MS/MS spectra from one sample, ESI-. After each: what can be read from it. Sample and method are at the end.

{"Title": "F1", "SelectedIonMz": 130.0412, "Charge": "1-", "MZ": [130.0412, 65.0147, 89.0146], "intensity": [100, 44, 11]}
Ion C7H4N3-, likely [M-H]- of C7H5N3; structure open. Observed at 0.6 min. Collision energy 77.
Possible structures for C7H5N3 [M-H]- (probability): 2-methylprop-1-ene-1,1,3-tricarbonitrile, CC(CC#N)=C(C#N)C#N (26%) | 2-(1,3-dihydropyrrol-2-ylidene)propanedinitrile, N#CC(C#N)=C1CC=CN1 (4%) | Cc1[nH]c(C#N)cc1C#N (in silico) (3%) | (4-iminocyclohexa-2,5-dien-1-ylidene)cyanamide, N#CN=C1C=CC(=N)C=C1 (3%) | other (64%)
Peak assignments: 65.0147 C3HN2- (loss of C4H3N) | 130.0412 C7H4N3- precursor

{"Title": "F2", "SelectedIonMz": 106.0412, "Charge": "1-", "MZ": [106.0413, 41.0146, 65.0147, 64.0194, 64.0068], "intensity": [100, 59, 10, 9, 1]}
Ion C5H4N3-, likely [M-H]- of C5H5N3; structure open. Observed at 0.6 min. Collision energy 77.
Possible structures for C5H5N3 [M-H]- (probability): 5-ethynyl-1H-imidazol-2-amine, C#Cc1cnc(N)[nH]1 (11%) | CC(CC#N)=NC#N (in silico) (4%) | other (85%)
Peak assignments: 64.0194 C4H2N- (loss of CH2N2) | 65.0147 C3HN2- (loss of C2H3N) | 106.0413 C5H4N3- precursor

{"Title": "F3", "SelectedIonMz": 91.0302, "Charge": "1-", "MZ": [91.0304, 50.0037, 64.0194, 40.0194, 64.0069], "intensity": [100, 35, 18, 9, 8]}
Ion formula C5H3N2-; adduct and structure open. Observed at 0.6 min. Collision energy 77.
Peak assignments: 50.0037 C3N- (loss of C2H3N) | 64.0069 C3N2-• | 64.0194 C4H2N- (loss of HCN) | 91.0304 C5H3N2- precursor

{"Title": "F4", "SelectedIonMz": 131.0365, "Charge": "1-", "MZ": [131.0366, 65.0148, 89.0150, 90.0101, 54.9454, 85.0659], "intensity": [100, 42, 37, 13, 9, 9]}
Ion formula C6H3N4-; adduct and structure open. Observed at 0.6 min. Collision energy 77.
Peak assignments: 65.0148 C3HN2- (loss of C3H2N2) | 90.0101 C4N3- (loss of C2H3N) | 131.0366 C6H3N4- precursor

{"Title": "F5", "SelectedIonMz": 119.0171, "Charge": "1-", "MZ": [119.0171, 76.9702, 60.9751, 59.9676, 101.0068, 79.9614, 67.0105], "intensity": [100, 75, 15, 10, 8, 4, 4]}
Best ion formula, uncertain: C4H7O2S-. Observed at 0.6 min. Collision energy 77.
Peak assignments: 60.9751 CHOS- (loss of C3H6O) | 76.9702 CHO2S- (loss of C3H6) | 101.0068 C4H5OS- (loss of H2O) | 119.0171 C4H7O2S- precursor

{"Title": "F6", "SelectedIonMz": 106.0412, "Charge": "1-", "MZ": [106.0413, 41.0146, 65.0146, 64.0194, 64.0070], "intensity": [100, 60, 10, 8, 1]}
Ion C5H4N3-, likely [M-H]- of C5H5N3; structure open. Observed at 0.7 min. Collision energy 77.
Possible structures for C5H5N3 [M-H]- (probability): 5-ethynyl-1H-imidazol-2-amine, C#Cc1cnc(N)[nH]1 (11%) | CC(CC#N)=NC#N (in silico) (4%) | other (85%)
Peak assignments: 64.0194 C4H2N- (loss of CH2N2) | 65.0146 C3HN2- (loss of C2H3N) | 106.0413 C5H4N3- precursor

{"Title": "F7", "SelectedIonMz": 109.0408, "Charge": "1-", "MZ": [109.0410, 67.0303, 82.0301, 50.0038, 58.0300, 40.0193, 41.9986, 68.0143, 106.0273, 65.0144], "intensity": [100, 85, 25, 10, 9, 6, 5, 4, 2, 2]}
Ion C5H5N2O-, likely [M-H]- of C5H6N2O; structure open. Observed at 0.7 min. Collision energy 77.
Possible structures for C5H6N2O [M-H]- (probability): N-[(Z)-2-cyanoethenyl]acetamide, CC(=O)NC=CC#N (31%) | N-(1-cyanoethenyl)acetamide, C=C(C#N)NC(C)=O (8%) | other (61%)
Peak assignments: 40.0193 C2H2N- (loss of C3H3NO) | 41.9986 CNO- (loss of C4H5N) | 50.0038 C3N- (loss of C2H5NO) | 67.0303 C3H3N2- (loss of C2H2O) | 68.0143 C3H2NO- (loss of C2H3N) | 82.0301 C4H4NO- (loss of HCN) | 109.0410 C5H5N2O- precursor

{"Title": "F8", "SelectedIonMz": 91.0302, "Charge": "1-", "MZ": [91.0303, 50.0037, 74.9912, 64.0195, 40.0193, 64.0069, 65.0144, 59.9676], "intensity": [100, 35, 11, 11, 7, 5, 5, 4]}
Ion formula C5H3N2-; adduct and structure open. Observed at 0.7 min. Collision energy 77.
Peak assignments: 50.0037 C3N- (loss of C2H3N) | 64.0069 C3N2-• | 64.0195 C4H2N- (loss of HCN) | 65.0144 C3HN2- (loss of C2H2) | 91.0303 C5H3N2- precursor

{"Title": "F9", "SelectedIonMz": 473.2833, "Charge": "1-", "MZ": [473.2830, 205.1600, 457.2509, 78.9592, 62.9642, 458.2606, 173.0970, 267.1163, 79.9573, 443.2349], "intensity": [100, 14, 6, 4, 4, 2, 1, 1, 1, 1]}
Ion C28H42O4P-, likely [M-H]- of C28H43O4P; structure open. Observed at 0.7 min. Collision energy 77.
Possible structures for C28H43O4P [M-H]- (probability): bis(2,4-ditert-butylphenyl) hydrogen phosphate, CC(C)(C)c1ccc(OP(=O)(O)Oc2ccc(C(C)(C)C)cc2C(C)(C)C)c(C(C)(C)C)c1 (46%) | bis(3,5-ditert-butyl-4-hydroxyphenyl)phosphinic acid, CC(C)(C)c1cc(P(=O)(O)c2cc(C(C)(C)C)c(O)c(C(C)(C)C)c2)cc(C(C)(C)C)c1O (9%) | CC(C)(C)CC(C)(C)c1ccc(OP(=O)(O)Oc2ccc(C(C)(C)CC(C)(C)C)cc2)cc1 (6%) | bis(3,5-ditert-butylphenyl) hydrogen phosphate, CC(C)(C)c1cc(OP(=O)(O)Oc2cc(C(C)(C)C)cc(C(C)(C)C)c2)cc(C(C)(C)C)c1 (3%) | other (36%)
Peak assignments: 78.9592 O3P- | 173.0970 C12H13O- | 205.1600 C14H21O- | 267.1163 C14H20O3P- | 443.2349 C26H36O4P- (loss of C2H6) | 457.2509 C27H38O4P- (loss of CH4) | 458.2606 C27H39O4P-• | 473.2830 C28H42O4P- precursor

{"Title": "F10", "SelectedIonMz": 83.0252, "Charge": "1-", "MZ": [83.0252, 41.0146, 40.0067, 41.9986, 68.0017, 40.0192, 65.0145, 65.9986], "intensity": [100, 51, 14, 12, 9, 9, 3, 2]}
Ion C3H3N2O-, likely [M-H]- of C3H4N2O; structure open. Observed at 0.7 min. Collision energy 77.
Possible structures for C3H4N2O [M-H]- (probability): N-cyanoacetamide, CC(=O)NC#N (25%) | other (75%)
Peak assignments: 40.0192 C2H2N- (loss of HNCO) | 41.9986 CNO- (loss of C2H3N) | 65.0145 C3HN2- (loss of H2O) | 65.9986 C3NO- (loss of NH3) | 68.0017 C2N2O-• | 83.0252 C3H3N2O- precursor

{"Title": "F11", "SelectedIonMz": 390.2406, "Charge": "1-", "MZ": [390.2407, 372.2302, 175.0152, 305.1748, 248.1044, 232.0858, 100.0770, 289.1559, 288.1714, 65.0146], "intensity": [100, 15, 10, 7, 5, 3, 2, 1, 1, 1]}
Ion C21H32N3O4-, likely [M-H]- of C21H33N3O4; structure open. Observed at 0.7 min. Collision energy 77.
Possible structures for C21H33N3O4 [M-H]- (probability): CC(C)(C)C(=O)Nc1cc(NC(=O)C(C)(C)C)c(O)c(NC(=O)C(C)(C)C)c1 (in silico) (14%) | CC(C)(C)NC(=O)c1cc(NC(=O)C(C)(C)C)c(O)c(NC(=O)C(C)(C)C)c1 (6%) | CC(C)(C)NC(=O)c1cc(NC(=O)C(C)(C)C)cc(NC(=O)C(C)(C)C)c1O (3%) | other (77%)
Peak assignments: 65.0146 C3HN2- | 100.0770 C5H10NO- | 232.0858 C12H12N2O3-• | 248.1044 C12H14N3O3- | 288.1714 C16H22N3O2- | 289.1559 C16H21N2O3- | 305.1748 C16H23N3O3-• | 372.2302 C21H30N3O3- (loss of H2O) | 390.2407 C21H32N3O4- precursor

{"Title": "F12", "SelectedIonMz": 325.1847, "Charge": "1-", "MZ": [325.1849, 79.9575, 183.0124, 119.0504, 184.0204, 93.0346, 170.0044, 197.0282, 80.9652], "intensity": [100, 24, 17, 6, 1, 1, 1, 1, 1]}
Ion C18H29O3S-, likely [M-H]- of C18H30O3S; structure open. Observed at 0.7 min. Collision energy 77.
Possible structures for C18H30O3S [M-H]- (probability): 4-dodecan-3-ylbenzenesulfonic acid, CCCCCCCCCC(CC)c1ccc(S(=O)(=O)O)cc1 (14%) | 2-dodecan-3-ylbenzenesulfonic acid, CCCCCCCCCC(CC)c1ccccc1S(=O)(=O)O (5%) | 4-dodecan-2-ylbenzenesulfonic acid, CCCCCCCCCCC(C)c1ccc(S(=O)(=O)O)cc1 (5%) | other (76%)
Peak assignments: 93.0346 C6H5O- | 119.0504 C8H7O- | 183.0124 C8H7O3S- | 325.1849 C18H29O3S- precursor

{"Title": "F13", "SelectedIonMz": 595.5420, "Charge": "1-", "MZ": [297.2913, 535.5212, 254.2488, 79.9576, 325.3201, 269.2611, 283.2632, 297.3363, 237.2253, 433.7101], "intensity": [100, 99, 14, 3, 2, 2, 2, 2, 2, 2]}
Ion formula C36H71N2O4-; adduct and structure open. Observed at 0.7 min. Collision energy 77.
Peak assignments: 254.2488 C16H32NO- | 297.2913 C18H37N2O- | 535.5212 C34H67N2O2- (loss of C2H4O2)

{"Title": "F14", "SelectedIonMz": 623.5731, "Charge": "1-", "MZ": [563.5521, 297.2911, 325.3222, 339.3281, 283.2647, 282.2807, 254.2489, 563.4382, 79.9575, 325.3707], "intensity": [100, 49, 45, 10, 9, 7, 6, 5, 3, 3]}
Ion formula C38H75N2O4-; adduct and structure open. Observed at 0.7 min. Collision energy 77.
Peak assignments: 254.2489 C16H32NO- | 282.2807 C18H36NO- | 283.2647 C18H35O2- | 297.2911 C18H37N2O- | 325.3222 C20H41N2O- | 339.3281 C22H43O2- | 563.5521 C36H71N2O2- (loss of C2H4O2)

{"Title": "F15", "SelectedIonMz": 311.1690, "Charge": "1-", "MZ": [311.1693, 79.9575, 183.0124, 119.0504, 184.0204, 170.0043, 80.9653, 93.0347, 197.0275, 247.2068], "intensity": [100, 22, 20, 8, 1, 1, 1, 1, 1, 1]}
Ion C17H27O3S-, likely [M-H]- of C17H28O3S; structure open. Observed at 0.7 min. Collision energy 77.
Possible structures for C17H28O3S [M-H]- (probability): 4-undecan-3-ylbenzenesulfonic acid, CCCCCCCCC(CC)c1ccc(S(=O)(=O)O)cc1 (14%) | 4-undecan-2-ylbenzenesulfonic acid, CCCCCCCCCC(C)c1ccc(S(=O)(=O)O)cc1 (8%) | other (78%)
Peak assignments: 119.0504 C8H7O- | 183.0124 C8H7O3S- | 311.1693 C17H27O3S- precursor

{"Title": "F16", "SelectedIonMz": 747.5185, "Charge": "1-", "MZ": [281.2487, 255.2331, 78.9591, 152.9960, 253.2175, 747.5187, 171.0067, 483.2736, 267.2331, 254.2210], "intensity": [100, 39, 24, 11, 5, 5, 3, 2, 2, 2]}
Fragments are those of a phosphatidylglycerol (or its isomer BMP). Mass fits PG 16:0_18:1, C40H77O10P, as [M-H]-. Observed at 0.8 min. Collision energy 77.
Peak assignments: 78.9591 O3P- | 152.9960 C3H6O5P- | 253.2175 C16H29O2- | 255.2331 C16H31O2- | 281.2487 C18H33O2- | 747.5187 C40H76O10P- precursor

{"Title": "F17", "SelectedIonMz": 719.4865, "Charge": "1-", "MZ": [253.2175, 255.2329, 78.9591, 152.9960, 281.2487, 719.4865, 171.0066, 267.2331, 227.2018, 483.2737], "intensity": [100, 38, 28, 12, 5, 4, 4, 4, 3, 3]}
[M-H]- of PG 16:0_16:1, C38H73O10P (rule-based lipid annotation). Observed at 0.8 min. Collision energy 77.
Peak assignments: 78.9591 O3P- | 152.9960 C3H6O5P- | 253.2175 C16H29O2- | 255.2329 C16H31O2- | 281.2487 C18H33O2- | 719.4865 C38H72O10P- precursor

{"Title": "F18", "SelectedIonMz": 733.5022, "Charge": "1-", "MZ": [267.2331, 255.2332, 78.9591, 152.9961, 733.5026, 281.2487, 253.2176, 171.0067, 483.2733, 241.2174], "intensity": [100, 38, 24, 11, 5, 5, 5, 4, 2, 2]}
Fragments are those of a phosphatidylglycerol (or its isomer BMP). Mass fits PG 16:0_17:1, C39H75O10P, as [M-H]-. Observed at 0.8 min. Collision energy 77.
Peak assignments: 78.9591 O3P- | 152.9961 C3H6O5P- | 253.2176 C16H29O2- | 255.2332 C16H31O2- | 267.2331 C17H31O2- | 281.2487 C18H33O2- | 733.5026 C39H74O10P- precursor

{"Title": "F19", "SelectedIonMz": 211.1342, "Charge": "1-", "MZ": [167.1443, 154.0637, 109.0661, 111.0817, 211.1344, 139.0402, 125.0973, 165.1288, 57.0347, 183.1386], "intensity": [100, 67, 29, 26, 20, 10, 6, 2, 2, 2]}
Ion C12H19O3-, likely [M-H]- of C12H20O3; structure open. Observed at 0.8 min. Collision energy 77.
Possible structures for C12H20O3 [M-H]- (probability): 2-tert-butyl-5,5-dimethyl-4-oxohex-2-enoic acid, CC(C)(C)C(=O)C=C(C(=O)O)C(C)(C)C (6%) | 3,3-bis(2-methylpropyl)oxolane-2,5-dione, CC(C)CC1(CC(C)C)CC(=O)OC1=O (6%) | 3,5-ditert-butyl-5-hydroxyfuran-2-one, CC(C)(C)C1=CC(O)(C(C)(C)C)OC1=O (6%) | 3,4-ditert-butyloxolane-2,5-dione, CC(C)(C)C1C(=O)OC(=O)C1C(C)(C)C (3%) | other (79%)
Peak assignments: 109.0661 C7H9O- | 111.0817 C7H11O- | 125.0973 C8H13O- (loss of C4H6O2) | 139.0402 C7H7O3- (loss of C5H12) | 154.0637 C8H10O3-• | 167.1443 C11H19O- (loss of CO2) | 211.1344 C12H19O3- precursor

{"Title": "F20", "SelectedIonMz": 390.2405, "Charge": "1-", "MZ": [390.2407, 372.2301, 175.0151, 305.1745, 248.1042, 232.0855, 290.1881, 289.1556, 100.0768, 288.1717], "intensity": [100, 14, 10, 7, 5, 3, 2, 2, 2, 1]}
Ion C21H32N3O4-, likely [M-H]- of C21H33N3O4; structure open. Observed at 0.8 min. Collision energy 77.
Possible structures for C21H33N3O4 [M-H]- (probability): CC(C)(C)C(=O)Nc1cc(NC(=O)C(C)(C)C)c(O)c(NC(=O)C(C)(C)C)c1 (in silico) (14%) | CC(C)(C)NC(=O)c1cc(NC(=O)C(C)(C)C)c(O)c(NC(=O)C(C)(C)C)c1 (6%) | CC(C)(C)NC(=O)c1cc(NC(=O)C(C)(C)C)cc(NC(=O)C(C)(C)C)c1O (3%) | other (77%)
Peak assignments: 100.0768 C5H10NO- | 232.0855 C12H12N2O3-• | 248.1042 C12H14N3O3- | 288.1717 C16H22N3O2- | 289.1556 C16H21N2O3- | 290.1881 C16H24N3O2- | 305.1745 C16H23N3O3-• | 372.2301 C21H30N3O3- (loss of H2O) | 390.2407 C21H32N3O4- precursor

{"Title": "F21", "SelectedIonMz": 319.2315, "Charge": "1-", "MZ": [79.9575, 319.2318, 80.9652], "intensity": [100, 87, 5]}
Ion C17H35O3S-, likely [M-H]- of C17H36O3S; structure open. Observed at 0.8 min. Collision energy 77.
Possible structures for C17H36O3S [M-H]- (probability): heptadecane-1-sulfonic acid, CCCCCCCCCCCCCCCCCS(=O)(=O)O (10%) | other (90%)
Peak assignments: 80.9652 HO3S- | 319.2318 C17H35O3S- precursor

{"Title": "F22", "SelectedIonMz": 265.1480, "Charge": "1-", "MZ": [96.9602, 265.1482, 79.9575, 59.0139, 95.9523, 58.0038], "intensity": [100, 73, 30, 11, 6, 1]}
[M-H]- of C12H26O4S: Dodecyl sulfate, CCCCCCCCCCCCOS(=O)(=O)O, or an isomer much like it. Observed at 0.8 min. Collision energy 77.
Possible structures for C12H26O4S [M-H]- (probability): Dodecyl sulfate, CCCCCCCCCCCCOS(=O)(=O)O (91%) | other (9%)
Peak assignments: 59.0139 C2H3O2- | 96.9602 HO4S- | 265.1482 C12H25O4S- precursor

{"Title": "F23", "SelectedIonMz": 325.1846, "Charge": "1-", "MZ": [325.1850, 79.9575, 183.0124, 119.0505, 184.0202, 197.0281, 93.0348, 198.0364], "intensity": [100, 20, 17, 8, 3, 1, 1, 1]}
Ion C18H29O3S-, likely [M-H]- of C18H30O3S; structure open. Class: Benzene and substituted derivatives. Observed at 0.8 min. Collision energy 77.
Possible structures for C18H30O3S [M-H]- (probability): 4-dodecan-3-ylbenzenesulfonic acid, CCCCCCCCCC(CC)c1ccc(S(=O)(=O)O)cc1 (14%) | 2-dodecan-3-ylbenzenesulfonic acid, CCCCCCCCCC(CC)c1ccccc1S(=O)(=O)O (5%) | 4-dodecan-2-ylbenzenesulfonic acid, CCCCCCCCCCC(C)c1ccc(S(=O)(=O)O)cc1 (5%) | other (76%)
Peak assignments: 93.0348 C6H5O- | 119.0505 C8H7O- | 183.0124 C8H7O3S- | 184.0202 C8H8O3S-• | 197.0281 C9H9O3S- | 325.1850 C18H29O3S- precursor

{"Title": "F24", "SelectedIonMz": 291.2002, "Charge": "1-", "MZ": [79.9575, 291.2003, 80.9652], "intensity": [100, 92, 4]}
Ion C15H31O3S-, likely [M-H]- of C15H32O3S; structure open. Observed at 0.8 min. Collision energy 77.
Possible structures for C15H32O3S [M-H]- (probability): pentadecane-1-sulfonic acid, CCCCCCCCCCCCCCCS(=O)(=O)O (30%) | pentadecane-4-sulfonic acid, CCCCCCCCCCCC(CCC)S(=O)(=O)O (3%) | other (67%)
Peak assignments: 80.9652 HO3S- | 291.2003 C15H31O3S- precursor

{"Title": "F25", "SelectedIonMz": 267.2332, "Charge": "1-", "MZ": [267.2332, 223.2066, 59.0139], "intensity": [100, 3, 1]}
Ion formula C17H31O2-; adduct and structure open. May be an in-source fragment. Observed at 0.8 min. Collision energy 77.
Peak assignments: 59.0139 C2H3O2- | 223.2066 C15H27O- (loss of C2H4O) | 267.2332 C17H31O2- precursor

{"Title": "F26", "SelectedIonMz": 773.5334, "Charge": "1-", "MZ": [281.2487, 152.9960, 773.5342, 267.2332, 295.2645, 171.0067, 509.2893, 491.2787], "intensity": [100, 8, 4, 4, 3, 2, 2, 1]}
Lipid: PG 18:1_18:1 (C42H79O10P, [M-H]-). Observed at 0.8 min. Collision energy 77.
Peak assignments: 152.9960 C3H6O5P- | 281.2487 C18H33O2- | 773.5342 C42H78O10P- precursor

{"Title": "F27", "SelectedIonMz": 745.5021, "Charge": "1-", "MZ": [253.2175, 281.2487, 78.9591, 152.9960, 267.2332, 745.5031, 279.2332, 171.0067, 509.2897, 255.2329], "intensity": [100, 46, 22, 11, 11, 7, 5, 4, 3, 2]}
Head-group and chain ions give phosphatidylglycerol (or its isomer BMP): PG 16:1_18:1, C40H75O10P, [M-H]-. Observed at 0.8 min. Collision energy 77.
Peak assignments: 78.9591 O3P- | 152.9960 C3H6O5P- | 171.0067 C3H8O6P- | 253.2175 C16H29O2- | 267.2332 C17H31O2- | 279.2332 C18H31O2- | 281.2487 C18H33O2- | 745.5031 C40H74O10P- precursor

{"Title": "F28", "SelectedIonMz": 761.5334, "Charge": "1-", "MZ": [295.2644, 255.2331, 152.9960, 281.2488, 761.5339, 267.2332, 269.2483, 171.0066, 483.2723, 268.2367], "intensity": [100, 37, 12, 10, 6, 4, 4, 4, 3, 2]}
Head-group and chain ions give phosphatidylglycerol (or its isomer BMP): PG 16:0_19:1, C41H79O10P, [M-H]-. Observed at 0.9 min. Collision energy 77.
Peak assignments: 152.9960 C3H6O5P- | 255.2331 C16H31O2- | 267.2332 C17H31O2- | 281.2488 C18H33O2- | 295.2644 C19H35O2- | 761.5339 C41H78O10P- precursor

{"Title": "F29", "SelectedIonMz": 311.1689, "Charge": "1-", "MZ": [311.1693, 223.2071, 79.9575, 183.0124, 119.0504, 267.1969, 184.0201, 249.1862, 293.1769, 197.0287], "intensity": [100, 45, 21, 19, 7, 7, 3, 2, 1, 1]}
Ion C17H27O3S-, likely [M-H]- of C17H28O3S; structure open. Observed at 0.9 min. Collision energy 77.
Possible structures for C17H28O3S [M-H]- (probability): 4-undecan-3-ylbenzenesulfonic acid, CCCCCCCCC(CC)c1ccc(S(=O)(=O)O)cc1 (8%) | 4-undecan-2-ylbenzenesulfonic acid, CCCCCCCCCC(C)c1ccc(S(=O)(=O)O)cc1 (8%) | other (84%)
Peak assignments: 119.0504 C8H7O- | 183.0124 C8H7O3S- | 223.2071 C15H27O- (loss of C2O2S) | 249.1862 C16H25O2- (loss of CH2OS) | 267.1969 C16H27O3- (loss of CS) | 311.1693 C17H27O3S- precursor

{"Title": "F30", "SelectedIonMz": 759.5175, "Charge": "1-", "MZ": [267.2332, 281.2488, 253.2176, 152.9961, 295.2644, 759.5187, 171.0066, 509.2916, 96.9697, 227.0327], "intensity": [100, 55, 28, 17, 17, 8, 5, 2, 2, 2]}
Level 3: PG 17:1_18:1 | C41H77O10P | [M-H]-. Chain lengths come from the fragments; sn-positions and double-bond positions are open. Observed at 0.9 min. Collision energy 77.
Peak assignments: 152.9961 C3H6O5P- | 171.0066 C3H8O6P- | 253.2176 C16H29O2- | 267.2332 C17H31O2- | 281.2488 C18H33O2- | 295.2644 C19H35O2- | 759.5187 C41H76O10P- precursor

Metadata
Organism: Escherichia coli
MS platform: Thermo Orbitrap Exploris 240
Time: 4 h
Material: bacterial cell pellet
Strain: clinical isolate
Dose: 4x MIC
Dataset: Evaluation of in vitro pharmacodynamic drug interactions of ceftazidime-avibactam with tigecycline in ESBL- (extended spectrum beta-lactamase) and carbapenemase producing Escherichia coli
